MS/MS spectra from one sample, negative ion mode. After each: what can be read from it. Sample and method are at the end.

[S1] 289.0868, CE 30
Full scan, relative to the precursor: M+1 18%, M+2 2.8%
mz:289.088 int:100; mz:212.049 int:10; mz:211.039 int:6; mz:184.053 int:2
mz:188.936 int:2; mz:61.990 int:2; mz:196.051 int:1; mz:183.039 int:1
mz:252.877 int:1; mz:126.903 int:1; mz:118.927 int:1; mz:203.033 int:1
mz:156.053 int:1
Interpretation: Composition C19H13O3-; not identified further. Likely class: Benzene and substituted derivatives. tR 0.2 min.

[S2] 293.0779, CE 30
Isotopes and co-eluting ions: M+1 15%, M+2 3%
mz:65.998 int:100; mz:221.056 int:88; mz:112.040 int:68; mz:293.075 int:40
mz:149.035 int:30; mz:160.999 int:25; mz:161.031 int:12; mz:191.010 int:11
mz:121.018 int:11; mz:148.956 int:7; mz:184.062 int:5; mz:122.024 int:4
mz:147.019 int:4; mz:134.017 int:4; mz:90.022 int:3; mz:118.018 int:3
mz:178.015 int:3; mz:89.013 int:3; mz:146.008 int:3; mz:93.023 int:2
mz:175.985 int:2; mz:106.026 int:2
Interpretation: Assigned ions: 221.056 C10H9N2O4-, 112.040 C5H6NO2-, 65.998 C3NO-. Likely formula C13H14N2O6 ([M-H]-, ion C13H13N2O6-). tR 0.4 min.
Candidates for C13H14N2O6 [M-H]-, with the chance of each: CCOC(=O)C(C#N)(C=C(C#N)C(=O)OC)C(=O)OCC (in silico): 15% | not listed: 85%

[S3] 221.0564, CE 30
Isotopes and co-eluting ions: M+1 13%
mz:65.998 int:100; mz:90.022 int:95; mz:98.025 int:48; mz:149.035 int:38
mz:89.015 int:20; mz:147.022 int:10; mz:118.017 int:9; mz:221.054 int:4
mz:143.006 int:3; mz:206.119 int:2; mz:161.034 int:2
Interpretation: Composition C10H9N2O4-; not identified further. Likely class: Carboxylic acids and derivatives. tR 0.4 min.

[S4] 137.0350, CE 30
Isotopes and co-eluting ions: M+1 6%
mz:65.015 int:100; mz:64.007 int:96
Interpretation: Likely formula C6H6N2O2 ([M-H]-, ion C6H5N2O2-). tR 0.4 min.
Candidates for C6H6N2O2 [M-H]-, with the chance of each: ethyl 2,2-dicyanoacetate, CCOC(=O)C(C#N)C#N: 31% | 5-ethoxy-1,3-oxazole-4-carbonitrile, CCOc1ocnc1C#N: 3% | not listed: 66%

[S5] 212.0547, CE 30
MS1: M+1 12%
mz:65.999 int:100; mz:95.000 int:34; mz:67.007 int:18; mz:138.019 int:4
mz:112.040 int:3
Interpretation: Peaks explained: 138.019 C6H4NO3-, 95.000 CH3O5-, 65.999 C3NO-. Likely formula C9H11NO5 ([M-H]-, ion C9H10NO5-). tR 0.4 min.
Candidates for C9H11NO5 [M-H]-, with the chance of each: diethyl 2-cyano-3-oxobutanedioate, CCOC(=O)C(=O)C(C#N)C(=O)OCC: 41% | diethyl 1,2-oxazole-4,5-dicarboxylate, CCOC(=O)c1cnoc1C(=O)OCC: 6% | not listed: 53%

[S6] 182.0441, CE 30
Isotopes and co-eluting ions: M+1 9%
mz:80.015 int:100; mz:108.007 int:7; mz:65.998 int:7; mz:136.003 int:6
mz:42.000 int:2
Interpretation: Peaks explained: 80.015 C4H2NO-, 65.998 C3NO-. Likely formula C8H9NO4 ([M-H]-, ion C8H8NO4-). tR 0.4 min.

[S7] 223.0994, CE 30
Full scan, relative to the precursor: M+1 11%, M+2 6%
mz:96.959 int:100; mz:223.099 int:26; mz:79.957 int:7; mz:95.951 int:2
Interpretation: Likely formula C9H20O4S ([M-H]-, ion C9H19O4S-). tR 0.4 min.
Candidates for C9H20O4S [M-H]-, with the chance of each: Monononyl sulfate, CCCCCCCCCOS(=O)(=O)O: 11% | 7-methyloctyl hydrogen sulfate, CC(C)CCCCCCOS(=O)(=O)O: 3% | 3-methyloctyl hydrogen sulfate, CCCCCC(C)CCOS(=O)(=O)O: 3% | not listed: 83%

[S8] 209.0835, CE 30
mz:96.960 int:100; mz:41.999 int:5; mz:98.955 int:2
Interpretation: Likely formula C8H18O4S ([M-H]-, ion C8H17O4S-). Likely class: Organic sulfuric acids and derivatives. tR 0.4 min.

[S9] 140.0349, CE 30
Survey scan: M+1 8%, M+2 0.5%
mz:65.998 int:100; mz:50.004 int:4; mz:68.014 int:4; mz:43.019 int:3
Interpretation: Composition C6H6NO3-; not identified further. tR 0.5 min.

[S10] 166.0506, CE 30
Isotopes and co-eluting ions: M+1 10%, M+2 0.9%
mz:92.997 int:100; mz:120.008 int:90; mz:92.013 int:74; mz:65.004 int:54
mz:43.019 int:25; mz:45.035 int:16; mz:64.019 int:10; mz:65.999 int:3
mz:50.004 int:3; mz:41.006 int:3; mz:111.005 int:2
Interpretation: Composition C8H8NO3-; not identified further. tR 0.5 min.

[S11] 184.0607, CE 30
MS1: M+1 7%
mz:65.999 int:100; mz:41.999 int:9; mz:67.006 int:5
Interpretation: Likely formula C8H11NO4 ([M-H]-, ion C8H10NO4-). tR 0.5 min.

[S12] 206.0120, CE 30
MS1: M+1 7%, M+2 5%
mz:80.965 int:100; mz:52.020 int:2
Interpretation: Likely formula C6H9NO5S ([M-H]-, ion C6H8NO5S-). tR 0.5 min.
Candidates for C6H9NO5S [M-H]-, with the chance of each: 1-ethyl-2,5-dioxopyrrolidine-3-sulfonic acid, CCN1C(=O)CC(S(=O)(=O)O)C1=O: 15% | not listed: 85%

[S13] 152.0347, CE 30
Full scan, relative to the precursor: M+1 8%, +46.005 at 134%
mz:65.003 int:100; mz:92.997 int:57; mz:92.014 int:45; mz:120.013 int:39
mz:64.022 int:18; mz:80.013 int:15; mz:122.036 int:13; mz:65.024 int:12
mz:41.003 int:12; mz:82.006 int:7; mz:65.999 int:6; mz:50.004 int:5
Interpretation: Assigned ions: 80.013 C4H2NO-, 65.999 C3NO-, 65.003 C4HO-, 50.004 C3N-, 41.003 C2HO-. Composition C7H6NO3-; not identified further. tR 0.5 min.

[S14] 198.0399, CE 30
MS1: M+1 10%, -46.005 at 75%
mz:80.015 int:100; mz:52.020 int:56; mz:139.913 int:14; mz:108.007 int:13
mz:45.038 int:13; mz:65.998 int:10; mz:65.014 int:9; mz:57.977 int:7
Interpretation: Composition C8H8NO5-; not identified further. tR 0.5 min.

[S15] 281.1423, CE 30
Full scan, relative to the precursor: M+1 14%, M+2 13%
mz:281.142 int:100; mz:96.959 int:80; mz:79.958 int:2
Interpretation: Likely formula C12H26O5S ([M-H]-, ion C12H25O5S-). Likely class: Organic sulfuric acids and derivatives. tR 0.5 min.
Candidates for C12H26O5S [M-H]-, with the chance of each: 12-hydroxydodecyl hydrogen sulfate, O=S(=O)(O)OCCCCCCCCCCCCO: 12% | 2-hydroxydodecyl hydrogen sulfate, CCCCCCCCCCC(O)COS(=O)(=O)O: 6% | not listed: 82%

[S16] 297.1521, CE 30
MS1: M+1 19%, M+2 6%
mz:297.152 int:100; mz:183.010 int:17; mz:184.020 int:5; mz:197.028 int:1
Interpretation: Likely formula C16H26O3S ([M-H]-, ion C16H25O3S-). Likely class: Benzene and substituted derivatives. tR 0.5 min.
Candidates for C16H26O3S [M-H]-, with the chance of each: 4-decan-3-ylbenzenesulfonic acid, CCCCCCCC(CC)c1ccc(S(=O)(=O)O)cc1: 19% | 4-decan-2-ylbenzenesulfonic acid, CCCCCCCCC(C)c1ccc(S(=O)(=O)O)cc1: 7% | 4-decylbenzenesulfonic acid, CCCCCCCCCCc1ccc(S(=O)(=O)O)cc1: 5% | 4-decan-5-ylbenzenesulfonic acid, CCCCCC(CCCC)c1ccc(S(=O)(=O)O)cc1: 4% | C10-LAS, CCCCCCC(CCC)c1ccc(S(=O)(=O)O)cc1: 4% | not listed: 61%

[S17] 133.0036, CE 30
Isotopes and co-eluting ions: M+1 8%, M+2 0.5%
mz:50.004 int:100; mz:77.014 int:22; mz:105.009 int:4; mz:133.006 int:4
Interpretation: Likely formula C6H2N2O2 ([M-H]-, ion C6HN2O2-). tR 0.5 min.

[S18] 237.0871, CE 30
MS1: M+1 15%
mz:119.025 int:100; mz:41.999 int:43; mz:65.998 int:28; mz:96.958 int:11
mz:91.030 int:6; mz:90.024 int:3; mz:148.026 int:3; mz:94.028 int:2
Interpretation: Fragments: 91.030 C5H3N2-, 65.998 C3NO-, 41.999 CNO-. Likely formula C11H14N2O4 ([M-H]-, ion C11H13N2O4-). tR 0.5 min.

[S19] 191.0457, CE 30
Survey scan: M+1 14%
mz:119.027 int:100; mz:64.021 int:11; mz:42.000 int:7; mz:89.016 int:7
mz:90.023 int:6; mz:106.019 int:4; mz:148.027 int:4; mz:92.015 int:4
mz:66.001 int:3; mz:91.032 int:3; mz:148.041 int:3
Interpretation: Likely formula C9H8N2O3 ([M-H]-, ion C9H7N2O3-). tR 0.5 min.

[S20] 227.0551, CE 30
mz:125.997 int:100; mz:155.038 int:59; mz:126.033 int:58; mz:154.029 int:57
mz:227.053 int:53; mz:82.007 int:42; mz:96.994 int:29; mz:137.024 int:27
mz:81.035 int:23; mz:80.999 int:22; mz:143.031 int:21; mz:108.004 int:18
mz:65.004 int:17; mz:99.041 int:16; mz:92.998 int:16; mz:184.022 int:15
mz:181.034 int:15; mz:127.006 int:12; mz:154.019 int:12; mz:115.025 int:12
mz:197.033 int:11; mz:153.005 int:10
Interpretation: Likely formula C10H12O6 ([M-H]-, ion C10H11O6-). tR 0.5 min.
Candidates for C10H12O6 [M-H]-, with the chance of each: CCOC(=O)C=C1OC(=O)C(O)=C1OCC: 10% | CCOC(=O)c1cc(O)c(C(=O)OCC)o1 (in silico): 9% | not listed: 81%

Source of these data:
Study organism: Galaxea fascicularis, Clavularia inflata
Instrument: ABI Sciex 6600 TripleTOF
Preparation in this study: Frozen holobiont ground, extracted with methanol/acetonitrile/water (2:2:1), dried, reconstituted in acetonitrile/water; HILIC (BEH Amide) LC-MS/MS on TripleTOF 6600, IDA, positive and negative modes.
Treatment: heat stress (33 °C)
Method: HILIC, negative mode
Material: whole coral holobiont
Time: 72 h
Sample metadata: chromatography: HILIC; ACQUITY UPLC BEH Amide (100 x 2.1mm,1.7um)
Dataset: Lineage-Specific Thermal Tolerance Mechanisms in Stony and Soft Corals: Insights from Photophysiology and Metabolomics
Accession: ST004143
